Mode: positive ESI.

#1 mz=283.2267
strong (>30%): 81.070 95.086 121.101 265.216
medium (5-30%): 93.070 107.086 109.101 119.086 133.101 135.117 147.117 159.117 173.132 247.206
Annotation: Ion formula C17H31O3+; adduct and structure open. Observed at 10.3 min.
Annotated peaks: 265.216: C17H29O2+ | 247.206: C17H27O+ | 147.117: C11H15+ | 135.117: C10H15+ | 133.101: C10H13+ | 121.101: C9H13+ | 119.086: C9H11+ | 109.101: C8H13+ | 107.086: C8H11+ | 95.086: C7H11+ | 93.070: C7H9+ | 81.070: C6H9+

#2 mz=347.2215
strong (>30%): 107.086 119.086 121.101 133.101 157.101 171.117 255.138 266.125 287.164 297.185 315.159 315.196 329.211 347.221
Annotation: Not annotated. Observed at 10.3 min.

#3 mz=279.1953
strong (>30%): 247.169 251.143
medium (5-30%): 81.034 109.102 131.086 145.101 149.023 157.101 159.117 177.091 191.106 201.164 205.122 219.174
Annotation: Ion formula C17H27O3+; adduct and structure open. Observed at 10.4 min.
Annotated peaks: 247.169: C16H23O2+ | 219.174: C15H23O+ | 205.122: C13H17O2+ | 201.164: C15H21+ | 191.106: C12H15O2+ | 177.091: C11H13O2+ | 159.117: C12H15+ | 131.086: C10H11+ | 109.102: C8H13+ | 81.034: C5H5O+

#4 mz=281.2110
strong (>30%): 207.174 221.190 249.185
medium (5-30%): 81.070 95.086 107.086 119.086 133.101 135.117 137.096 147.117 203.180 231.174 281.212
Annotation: Ion formula C17H29O3+; adduct and structure open. Observed at 10.4 min.
Annotated peaks: 281.212: precursor | 249.185: C16H25O2+ | 231.174: C16H23O+ | 221.190: C15H25O+ | 207.174: C14H23O+ | 203.180: C15H23+ | 147.117: C11H15+ | 137.096: C9H13O+ | 135.117: C10H15+ | 133.101: C10H13+ | 119.086: C9H11+ | 107.086: C8H11+ | 95.086: C7H11+ | 81.070: C6H9+

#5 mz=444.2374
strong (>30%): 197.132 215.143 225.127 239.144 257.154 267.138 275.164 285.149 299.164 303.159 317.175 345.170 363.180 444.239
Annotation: Ion formula C25H34NO6+; adduct and structure open. Observed at 10.4 min.
Annotated peaks: 444.239: precursor | 363.180: C20H27O6+ | 345.170: C20H25O5+ | 317.175: C19H25O4+ | 303.159: C18H23O4+ | 285.149: C18H21O3+ | 275.164: C17H23O3+ | 267.138: C18H19O2+ | 257.154: C17H21O2+ | 239.144: C17H19O+ | 225.127: C16H17O+ | 215.143: C15H19O+ | 197.132: C15H17+

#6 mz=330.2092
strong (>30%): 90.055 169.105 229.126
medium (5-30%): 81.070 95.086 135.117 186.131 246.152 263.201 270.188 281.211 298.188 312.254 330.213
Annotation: Likely formula C17H31NO3S ([M+H]+, ion C17H32NO3S+). Observed at 10.4 min.
Annotated peaks: 330.213: precursor | 281.211: C17H29O3+ | 270.188: C15H28NOS+ | 263.201: C17H27O2+ | 246.152: C12H24NO2S+ | 229.126: C12H21O2S+ | 186.131: C10H20NS+ | 169.105: C10H17S+ | 135.117: C10H15+ | 95.086: C7H11+ | 90.055: C3H8NO2+ | 81.070: C6H9+

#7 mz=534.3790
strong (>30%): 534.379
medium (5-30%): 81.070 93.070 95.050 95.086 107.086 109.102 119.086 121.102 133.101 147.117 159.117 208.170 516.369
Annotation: Ion formula C31H52NO6+; adduct and structure open. Observed at 10.5 min.
Annotated peaks: 534.379: precursor | 516.369: C31H50NO5+ | 208.170: C13H22NO+ | 159.117: C12H15+ | 147.117: C11H15+ | 133.101: C10H13+ | 121.102: C9H13+ | 119.086: C9H11+ | 109.102: C8H13+ | 107.086: C8H11+ | 95.086: C7H11+ | 95.050: C6H7O+ | 93.070: C7H9+ | 81.070: C6H9+

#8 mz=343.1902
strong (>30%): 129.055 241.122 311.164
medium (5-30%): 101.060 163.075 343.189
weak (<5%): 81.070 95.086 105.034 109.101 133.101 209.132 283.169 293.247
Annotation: Ion formula C21H27O4+; adduct and structure open. Observed at 10.5 min.
Annotated peaks: 343.189: precursor | 311.164: C20H23O3+ | 241.122: C16H17O2+ | 163.075: C10H11O2+ | 129.055: C6H9O3+ | 105.034: C7H5O+ | 101.060: C5H9O2+

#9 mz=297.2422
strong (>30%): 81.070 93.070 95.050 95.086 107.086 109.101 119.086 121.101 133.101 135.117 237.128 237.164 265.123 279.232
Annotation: Ion formula C18H33O3+; adduct and structure open. Observed at 10.5 min.
Annotated peaks: 279.232: C18H31O2+ | 135.117: C10H15+ | 133.101: C10H13+ | 121.101: C9H13+ | 119.086: C9H11+ | 109.101: C8H13+ | 107.086: C8H11+ | 95.086: C7H11+ | 95.050: C6H7O+ | 93.070: C7H9+ | 81.070: C6H9+

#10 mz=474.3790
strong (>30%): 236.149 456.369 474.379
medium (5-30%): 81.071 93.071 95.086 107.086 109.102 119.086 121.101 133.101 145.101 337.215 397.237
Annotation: Lipid: LDGTS 16:0 (C26H51NO6, [M+H]+). Observed at 10.5 min.
Annotated peaks: 474.379: precursor | 456.369: C26H50NO5+ | 133.101: C10H13+ | 121.101: C9H13+ | 119.086: C9H11+ | 109.102: C8H13+ | 107.086: C8H11+ | 95.086: C7H11+ | 93.071: C7H9+ | 81.071: C6H9+

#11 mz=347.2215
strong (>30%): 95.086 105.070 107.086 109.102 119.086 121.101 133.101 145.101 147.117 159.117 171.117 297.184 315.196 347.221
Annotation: Ion formula C21H31O4+; adduct and structure open. Observed at 10.6 min.
Annotated peaks: 347.221: precursor | 315.196: C20H27O3+ | 171.117: C13H15+ | 159.117: C12H15+ | 147.117: C11H15+ | 133.101: C10H13+ | 121.101: C9H13+ | 119.086: C9H11+ | 109.102: C8H13+ | 107.086: C8H11+ | 105.070: C8H9+ | 95.086: C7H11+

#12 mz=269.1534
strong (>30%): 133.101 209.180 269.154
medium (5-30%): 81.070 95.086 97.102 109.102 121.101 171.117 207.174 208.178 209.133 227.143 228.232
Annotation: Ion formula C18H21O2+; adduct and structure open. Observed at 10.6 min.
Annotated peaks: 269.154: precursor | 227.143: C16H19O+ | 209.133: C16H17+ | 171.117: C13H15+ | 133.101: C10H13+ | 121.101: C9H13+ | 109.102: C8H13+ | 97.102: C7H13+ | 95.086: C7H11+ | 81.070: C6H9+

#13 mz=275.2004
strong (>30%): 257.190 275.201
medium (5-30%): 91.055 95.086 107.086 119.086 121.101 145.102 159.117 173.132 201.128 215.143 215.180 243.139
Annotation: Ion formula C18H27O2+; adduct and structure open. Observed at 10.6 min.
Annotated peaks: 275.201: precursor | 257.190: C18H25O+ | 215.180: C16H23+ | 215.143: C15H19O+ | 201.128: C14H17O+ | 173.132: C13H17+ | 159.117: C12H15+ | 121.101: C9H13+ | 119.086: C9H11+ | 107.086: C8H11+ | 95.086: C7H11+ | 91.055: C7H7+

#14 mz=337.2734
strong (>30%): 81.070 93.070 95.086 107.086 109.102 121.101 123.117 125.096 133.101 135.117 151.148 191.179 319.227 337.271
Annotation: Unassigned. Observed at 10.6 min.

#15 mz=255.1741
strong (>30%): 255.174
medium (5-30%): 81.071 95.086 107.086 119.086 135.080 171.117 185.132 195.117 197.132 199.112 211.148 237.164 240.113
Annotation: Ion formula C18H23O+; adduct and structure open. Observed at 10.7 min.
Annotated peaks: 255.174: precursor | 237.164: C18H21+ | 211.148: C16H19+ | 199.112: C14H15O+ | 197.132: C15H17+ | 195.117: C15H15+ | 185.132: C14H17+ | 171.117: C13H15+ | 135.080: C9H11O+ | 119.086: C9H11+ | 107.086: C8H11+ | 95.086: C7H11+ | 81.071: C6H9+

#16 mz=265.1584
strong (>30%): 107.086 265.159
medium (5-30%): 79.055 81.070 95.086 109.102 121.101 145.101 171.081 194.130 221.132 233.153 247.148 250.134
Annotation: Ion formula C19H21O+; adduct and structure open. Observed at 10.7 min.
Annotated peaks: 265.159: precursor | 221.132: C17H17+ | 171.081: C12H11O+ | 121.101: C9H13+ | 109.102: C8H13+ | 107.086: C8H11+ | 95.086: C7H11+ | 81.070: C6H9+ | 79.055: C6H7+

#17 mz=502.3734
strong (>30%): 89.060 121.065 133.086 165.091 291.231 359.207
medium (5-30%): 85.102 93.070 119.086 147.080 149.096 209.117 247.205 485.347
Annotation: Ion formula C27H52NO7+; adduct and structure open. Class: Benzene and substituted derivatives. Observed at 10.7 min.
Annotated peaks: 485.347: C27H49O7+ | 359.207: C18H31O7+ | 209.117: C12H17O3+ | 165.091: C10H13O2+ | 149.096: C10H13O+ | 147.080: C10H11O+ | 121.065: C8H9O+ | 119.086: C9H11+ | 93.070: C7H9+ | 85.102: C6H13+

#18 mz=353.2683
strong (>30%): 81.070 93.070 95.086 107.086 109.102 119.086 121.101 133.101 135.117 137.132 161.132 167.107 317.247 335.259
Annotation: Likely formula C21H36O4 ([M+H]+, ion C21H37O4+). Observed at 10.7 min.
Annotated peaks: 335.259: C21H35O3+ | 317.247: C21H33O2+ | 167.107: C10H15O2+ | 161.132: C12H17+ | 137.132: C10H17+ | 135.117: C10H15+ | 133.101: C10H13+ | 121.101: C9H13+ | 119.086: C9H11+ | 109.102: C8H13+ | 107.086: C8H11+ | 95.086: C7H11+ | 93.070: C7H9+ | 81.070: C6H9+

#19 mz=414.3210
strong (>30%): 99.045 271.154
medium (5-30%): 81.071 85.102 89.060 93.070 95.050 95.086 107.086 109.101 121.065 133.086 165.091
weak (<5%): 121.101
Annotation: Ion formula C23H44NO5+; adduct and structure open. Observed at 10.7 min.
Annotated peaks: 271.154: C14H23O5+ | 165.091: C10H13O2+ | 121.101: C9H13+ | 121.065: C8H9O+ | 109.101: C8H13+ | 107.086: C8H11+ | 99.045: C5H7O2+ | 95.086: C7H11+ | 95.050: C6H7O+ | 93.070: C7H9+ | 85.102: C6H13+ | 81.071: C6H9+

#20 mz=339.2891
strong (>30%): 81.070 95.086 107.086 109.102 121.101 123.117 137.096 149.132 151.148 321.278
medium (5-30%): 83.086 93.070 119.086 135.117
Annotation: Ion formula C21H39O3+; adduct and structure open. Observed at 10.7 min.
Annotated peaks: 151.148: C11H19+ | 149.132: C11H17+ | 137.096: C9H13O+ | 135.117: C10H15+ | 123.117: C9H15+ | 121.101: C9H13+ | 119.086: C9H11+ | 109.102: C8H13+ | 107.086: C8H11+ | 95.086: C7H11+ | 93.070: C7H9+ | 83.086: C6H11+ | 81.070: C6H9+

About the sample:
Source given for the study: environmental samples
Acquired on: Q Exactive
Preparation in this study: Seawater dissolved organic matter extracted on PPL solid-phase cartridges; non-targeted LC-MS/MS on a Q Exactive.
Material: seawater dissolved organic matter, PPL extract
Extract: PPL solid-phase extraction
Setting: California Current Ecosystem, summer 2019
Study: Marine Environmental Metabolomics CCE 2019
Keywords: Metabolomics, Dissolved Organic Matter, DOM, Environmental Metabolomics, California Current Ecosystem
